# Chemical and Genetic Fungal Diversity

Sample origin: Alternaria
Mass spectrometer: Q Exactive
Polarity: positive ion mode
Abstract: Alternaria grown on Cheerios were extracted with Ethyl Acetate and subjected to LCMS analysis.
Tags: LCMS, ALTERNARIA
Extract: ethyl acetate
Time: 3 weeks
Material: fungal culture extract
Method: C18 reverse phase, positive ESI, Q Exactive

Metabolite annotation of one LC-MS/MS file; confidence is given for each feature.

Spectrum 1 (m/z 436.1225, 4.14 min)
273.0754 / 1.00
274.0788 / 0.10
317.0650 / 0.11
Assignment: No confident match or formula.

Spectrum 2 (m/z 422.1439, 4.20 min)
229.0852 / 0.18 <C14H13O3+ loss of C6H11NO6>
257.0804 / 0.11 <C15H13O4+ loss of C5H11NO5>
259.0962 / 0.21 <C15H15O4+ loss of C5H9NO5>
273.0754 / 0.90 <C15H13O5+ loss of C5H11NO4>
274.0786 / 0.09
285.0751 / 0.43 <C16H13O5+ loss of C4H11NO4>
303.0857 / 1.00 <C16H15O6+ loss of C4H9NO3>
304.0890 / 0.11
386.1226 / 0.20 <C20H20NO7+ loss of 2 H2O>
404.1329 / 0.05 <C20H22NO8+ loss of H2O>
Assignment: C20H24NO9+; most likely C20H23NO9 as [M+H]+. No structure assigned. Likely class: Benzene and substituted derivatives.
Ranked candidates for C20H23NO9 [M+H]+: COc1cc(O)c(Oc2cc(C)cc(O)c2C(=O)NC(C(=O)O)C(C)O)c(CO)c1 (in silico): 0.12; other: 0.88

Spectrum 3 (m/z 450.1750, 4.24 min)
148.0966 / 0.06 <C6H14NO3+>
229.0856 / 0.09 <C14H13O3+>
257.0805 / 0.07 <C15H13O4+ loss of C7H15NO5>
259.0962 / 0.48 <C15H15O4+ loss of C7H13NO5>
273.0755 / 0.27 <C15H13O5+ loss of C7H15NO4>
285.0753 / 1.00 <C16H13O5+ loss of C6H15NO4>
286.0788 / 0.12
303.0858 / 0.47 <C16H15O6+ loss of C6H13NO3>
304.0891 / 0.05
432.1652 / 0.12 <C22H26NO8+ loss of H2O>
Assignment: C22H28NO9+; most likely C22H27NO9 as [M+H]+. No structure assigned.

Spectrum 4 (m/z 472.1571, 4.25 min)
170.0786 / 0.07 <C6H13NNaO3+>
295.0575 / 0.07 <C15H12NaO5+ loss of C7H15NO4>
323.0735 / 0.08 <C13H16NaO8+ loss of C9H11NO>
325.0680 / 0.20 <C16H14NaO6+ loss of C6H13NO3>
343.0782 / 0.07 <C16H16NaO7+ loss of C6H11NO2>
346.0078 / 0.06
408.1418 / 0.07 <C21H23NNaO6+ loss of CH2O2 + H2O>
426.1518 / 0.34 <C21H25NNaO7+ loss of CH2O2>
454.1489 / 0.14
472.1593 / 1.00 <C22H27NNaO9+ precursor>
Assignment: C22H27NNaO9+; most likely C22H27NO9 as [M+Na]+. No structure assigned. Another ion of the same compound would help confirm this.

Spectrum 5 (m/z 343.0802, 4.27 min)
230.0784 / 0.09
273.0756 / 0.01
325.0700 / 0.45 <C18H13O6+ loss of H2O>
326.0731 / 0.05
343.0803 / 1.00 <C18H15O7+ precursor>
Assignment: Composition C18H15O7+; not identified further.

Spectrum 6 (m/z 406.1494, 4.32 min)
98.0599 / 0.04 <C5H8NO+>
259.0961 / 0.08 <C15H15O4+ loss of C5H9NO4>
273.0753 / 1.00 <C15H13O5+ loss of C5H11NO3>
274.0787 / 0.10
285.0751 / 0.15 <C16H13O5+ loss of C4H11NO3>
303.0858 / 0.19 <C16H15O6+ loss of C4H9NO2>
317.0649 / 0.09 <C16H13O7+ loss of C4H11NO>
388.1382 / 0.04
Assignment: Composition C20H24NO8+; not identified further. Likely class: Benzene and substituted derivatives.

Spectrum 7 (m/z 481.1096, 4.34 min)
87.0440 / 0.16 <C4H7O2+>
310.1066 / 0.14
324.0596 / 0.15 <C16H13NaO6+•>
325.0670 / 0.10 <C16H14NaO6+ loss of C7H8O4>
336.0862 / 0.30
419.1097 / 0.46 <C22H20NaO7+ loss of CH2O3>
437.1202 / 0.08 <C22H22NaO8+ loss of CO2>
463.1001 / 0.15 <C23H20NaO9+ loss of H2O>
464.1510 / 0.08
481.1100 / 1.00 <C23H22NaO10+ precursor>
Assignment: C23H22NaO10+; most likely C23H22O10 as [M+Na]+. No structure assigned.

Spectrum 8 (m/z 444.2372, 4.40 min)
289.1946 / 0.23 <C22H25+ loss of C3H9NO6>
317.1894 / 0.94 <C23H25O+ loss of C2H9NO5>
335.1996 / 0.25 <C23H27O2+ loss of C2H7NO4>
345.1801 / 0.27
363.1946 / 0.25 <C24H27O3+ loss of CH7NO3>
365.2101 / 0.18 <C24H29O3+ loss of CH5NO3>
367.1872 / 0.35
381.2054 / 0.69 <C24H29O4+ loss of CH5NO2>
391.1895 / 0.45 <C25H27O4+ loss of 2 H2O + NH3>
409.2002 / 1.00 <C25H29O5+ loss of H2O + NH3>
Assignment: C25H34NO6+; most likely C25H30O6 as [M+NH4]+. No structure assigned.
Ranked candidates for C25H30O6 [M+NH4]+: andilesin D, CC12CC34CCC5C(C)(C)OC(=O)C=CC5(C)C3CC(C)(C1=O)C41COC(=O)C1C2=O: 0.09; Brasilianoid L, C=C1C2CC3(C)C(=C)C4(C(=O)OC(C)C4(O)C3=O)C2(C)CCC12C=CC(=O)OC2(C)C: 0.07; Insuetolide c, CC12C=C3C(=O)OCC34OC3(CCC5C(C)(C)OC(=O)C=CC5(C)C3CC4(C)C1=O)C2: 0.04; CC12C=C3C(=O)OCC34C(C)(CC3C(C)(O)C5(C=CC(=O)OC5(C)C)CCC34C1)C2=O: 0.03; other: 0.77
